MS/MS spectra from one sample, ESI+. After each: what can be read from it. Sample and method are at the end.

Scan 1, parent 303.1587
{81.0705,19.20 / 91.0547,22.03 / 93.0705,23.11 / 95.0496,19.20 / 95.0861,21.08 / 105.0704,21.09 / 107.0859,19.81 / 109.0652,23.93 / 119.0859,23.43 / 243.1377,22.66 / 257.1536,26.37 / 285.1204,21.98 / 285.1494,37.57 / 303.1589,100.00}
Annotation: Peaks explained: 285.1494 C18H21O3+, 257.1536 C17H21O2+. The ion is C18H23O4+. RT 419 s.

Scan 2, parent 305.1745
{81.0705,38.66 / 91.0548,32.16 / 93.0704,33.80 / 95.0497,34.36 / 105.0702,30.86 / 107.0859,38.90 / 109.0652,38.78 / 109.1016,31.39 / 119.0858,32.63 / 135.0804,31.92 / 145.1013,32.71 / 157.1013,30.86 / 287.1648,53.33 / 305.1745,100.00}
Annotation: The ion is C18H25O4+. RT 425 s.

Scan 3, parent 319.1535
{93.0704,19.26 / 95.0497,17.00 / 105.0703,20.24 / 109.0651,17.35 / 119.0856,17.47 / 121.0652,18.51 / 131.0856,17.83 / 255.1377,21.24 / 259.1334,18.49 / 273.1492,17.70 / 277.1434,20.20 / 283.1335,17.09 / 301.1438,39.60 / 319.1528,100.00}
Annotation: The ion is C18H23O5+. RT 417 s.

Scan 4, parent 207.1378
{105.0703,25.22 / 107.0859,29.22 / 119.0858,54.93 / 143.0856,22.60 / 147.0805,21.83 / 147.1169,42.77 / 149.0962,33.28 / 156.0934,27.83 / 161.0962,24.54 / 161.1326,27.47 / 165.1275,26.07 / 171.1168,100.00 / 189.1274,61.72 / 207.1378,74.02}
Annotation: Main product ions: 189.1274 C13H17O+, 171.1168 C13H15+, 149.0962 C10H13O+, 147.1169 C11H15+, 119.0858 C9H11+, 107.0859 C8H11+. Likely formula C13H18O2 ([M+H]+, ion C13H19O2+). RT 419 s.

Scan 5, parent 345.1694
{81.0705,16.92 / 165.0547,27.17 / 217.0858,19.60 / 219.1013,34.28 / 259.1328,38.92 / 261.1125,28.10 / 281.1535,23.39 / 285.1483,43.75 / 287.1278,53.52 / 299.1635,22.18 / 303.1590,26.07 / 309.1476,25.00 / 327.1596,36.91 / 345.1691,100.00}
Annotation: The ion is C20H25O5+. RT 429 s.

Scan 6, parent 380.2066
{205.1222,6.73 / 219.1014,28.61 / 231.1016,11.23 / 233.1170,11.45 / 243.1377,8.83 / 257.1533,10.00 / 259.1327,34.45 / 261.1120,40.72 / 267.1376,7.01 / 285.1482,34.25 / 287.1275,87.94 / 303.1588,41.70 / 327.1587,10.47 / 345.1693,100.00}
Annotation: Fragments: 345.1693 C20H25O5+, 287.1275 C17H19O4+. Likely formula C20H26O6 ([M+NH4]+, ion C20H30NO6+). RT 417 s.

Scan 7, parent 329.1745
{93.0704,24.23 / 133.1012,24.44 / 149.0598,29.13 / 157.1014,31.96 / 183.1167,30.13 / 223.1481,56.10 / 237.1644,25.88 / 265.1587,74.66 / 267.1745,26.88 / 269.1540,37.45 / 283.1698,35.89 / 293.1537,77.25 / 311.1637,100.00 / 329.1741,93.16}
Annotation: The ion is C20H25O4+. RT 427 s.

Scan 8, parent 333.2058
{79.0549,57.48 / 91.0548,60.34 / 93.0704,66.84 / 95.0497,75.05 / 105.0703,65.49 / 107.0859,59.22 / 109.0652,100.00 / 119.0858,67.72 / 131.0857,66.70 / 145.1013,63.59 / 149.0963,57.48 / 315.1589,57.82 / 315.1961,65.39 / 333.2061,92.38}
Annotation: The ion is C20H29O4+. RT 425 s.

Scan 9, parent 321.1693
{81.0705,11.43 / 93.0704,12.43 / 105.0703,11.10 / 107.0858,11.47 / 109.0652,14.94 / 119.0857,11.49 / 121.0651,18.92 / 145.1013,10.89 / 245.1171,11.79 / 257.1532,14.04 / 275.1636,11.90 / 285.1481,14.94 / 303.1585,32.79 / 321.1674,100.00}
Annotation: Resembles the [M+H-H2O]+ spectrum of artemisinin (CC1CCC2C(C)C(=O)OC3OC4(C)CCC1C32OO4, m/z 265.1434); the precursor differs by +C3H4O. Ion formula C18H25O5+. The scaffold is a hypothesis. RT 421 s.

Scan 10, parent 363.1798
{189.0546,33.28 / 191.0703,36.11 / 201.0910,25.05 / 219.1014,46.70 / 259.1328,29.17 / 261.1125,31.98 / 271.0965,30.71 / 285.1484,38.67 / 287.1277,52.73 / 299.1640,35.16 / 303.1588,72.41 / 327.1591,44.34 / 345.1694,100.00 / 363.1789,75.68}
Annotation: Fragments: 345.1694 C20H25O5+, 303.1588 C18H23O4+, 287.1277 C17H19O4+, 219.1014 C13H15O3+. The ion is C20H27O6+. RT 430 s.

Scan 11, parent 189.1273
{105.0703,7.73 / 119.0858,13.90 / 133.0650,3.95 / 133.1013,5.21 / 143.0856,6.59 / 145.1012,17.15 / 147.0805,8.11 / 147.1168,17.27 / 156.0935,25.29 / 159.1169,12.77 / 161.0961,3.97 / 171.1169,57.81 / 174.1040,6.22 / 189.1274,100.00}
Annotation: Fragment formulas: 171.1169 C13H15+, 147.1168 C11H15+, 119.0858 C9H11+. The ion is C13H17O+. RT 423 s.

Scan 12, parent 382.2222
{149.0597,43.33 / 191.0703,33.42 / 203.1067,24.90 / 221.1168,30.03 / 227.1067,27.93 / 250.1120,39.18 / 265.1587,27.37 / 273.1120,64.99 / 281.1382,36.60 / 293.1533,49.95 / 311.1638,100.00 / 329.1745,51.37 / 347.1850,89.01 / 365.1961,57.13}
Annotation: Likely formula C20H28O6 ([M+NH4]+, ion C20H32NO6+). RT 430 s.

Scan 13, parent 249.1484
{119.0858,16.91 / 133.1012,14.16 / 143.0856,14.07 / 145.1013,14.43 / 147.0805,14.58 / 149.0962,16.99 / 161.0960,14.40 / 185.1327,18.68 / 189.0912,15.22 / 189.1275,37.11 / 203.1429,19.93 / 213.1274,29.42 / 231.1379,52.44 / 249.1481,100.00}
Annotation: Likely formula C15H20O3 ([M+H]+, ion C15H21O3+). RT 419 s.

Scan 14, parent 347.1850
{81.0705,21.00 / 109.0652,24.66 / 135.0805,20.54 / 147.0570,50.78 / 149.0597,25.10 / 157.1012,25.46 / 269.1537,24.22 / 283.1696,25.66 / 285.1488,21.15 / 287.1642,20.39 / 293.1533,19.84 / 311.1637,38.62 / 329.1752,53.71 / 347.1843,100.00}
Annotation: The ion is C20H27O5+. RT 429 s.

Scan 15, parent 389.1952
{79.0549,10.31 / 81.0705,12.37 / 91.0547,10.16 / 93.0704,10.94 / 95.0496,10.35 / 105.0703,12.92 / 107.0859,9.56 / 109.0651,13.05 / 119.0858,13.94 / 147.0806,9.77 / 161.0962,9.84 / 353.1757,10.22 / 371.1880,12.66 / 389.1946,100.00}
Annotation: The ion is C22H29O6+. RT 418 s.

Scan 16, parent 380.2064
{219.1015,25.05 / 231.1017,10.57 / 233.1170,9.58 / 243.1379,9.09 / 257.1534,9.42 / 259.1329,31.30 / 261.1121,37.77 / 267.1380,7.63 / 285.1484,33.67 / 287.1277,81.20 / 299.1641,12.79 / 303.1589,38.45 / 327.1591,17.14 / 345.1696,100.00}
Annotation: Peaks explained: 345.1696 C20H25O5+, 303.1589 C18H23O4+, 287.1277 C17H19O4+, 285.1484 C18H21O3+, 261.1121 C15H17O4+, 259.1329 C16H19O3+. Likely formula C20H26O6 ([M+NH4]+, ion C20H30NO6+). RT 424 s.

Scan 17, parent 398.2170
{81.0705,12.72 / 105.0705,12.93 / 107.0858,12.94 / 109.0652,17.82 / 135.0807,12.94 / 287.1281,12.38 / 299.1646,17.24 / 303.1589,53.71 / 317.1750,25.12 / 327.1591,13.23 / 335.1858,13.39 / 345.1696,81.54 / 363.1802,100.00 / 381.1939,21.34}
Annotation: Fragments: 363.1802 C20H27O6+, 345.1696 C20H25O5+, 303.1589 C18H23O4+. Likely formula C20H28O7 ([M+NH4]+, ion C20H32NO7+). RT 421 s.

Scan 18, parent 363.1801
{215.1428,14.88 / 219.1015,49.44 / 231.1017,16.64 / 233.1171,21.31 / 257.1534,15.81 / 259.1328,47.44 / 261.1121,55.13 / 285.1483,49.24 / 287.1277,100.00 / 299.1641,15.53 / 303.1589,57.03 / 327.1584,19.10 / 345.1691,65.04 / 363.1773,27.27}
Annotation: Fragment formulas: 345.1691 C20H25O5+, 287.1277 C17H19O4+. The ion is C20H27O6+. RT 418 s.

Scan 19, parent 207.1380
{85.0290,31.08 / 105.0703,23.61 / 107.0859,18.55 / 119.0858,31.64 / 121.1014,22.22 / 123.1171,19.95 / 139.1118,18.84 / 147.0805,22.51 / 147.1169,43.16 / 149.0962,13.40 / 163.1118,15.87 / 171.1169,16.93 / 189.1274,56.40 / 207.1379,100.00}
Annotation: The ion is C13H19O2+. RT 425 s.

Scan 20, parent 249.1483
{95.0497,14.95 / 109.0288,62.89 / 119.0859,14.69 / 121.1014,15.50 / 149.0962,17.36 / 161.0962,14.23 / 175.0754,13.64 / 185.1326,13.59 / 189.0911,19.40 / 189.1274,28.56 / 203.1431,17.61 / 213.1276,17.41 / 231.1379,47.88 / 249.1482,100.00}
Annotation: The ion is C15H21O3+. RT 426 s.

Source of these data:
Source given for the study: environmental samples
MS platform: Q Exactive
Preparation in this study: Seawater organic matter extracted (PPL solid phase extraction); LC-MS/MS on Q Exactive, positive mode, DDA versus IODA acquisition.
Material: seawater dissolved organic matter
Method: IODA acquisition, positive mode
Data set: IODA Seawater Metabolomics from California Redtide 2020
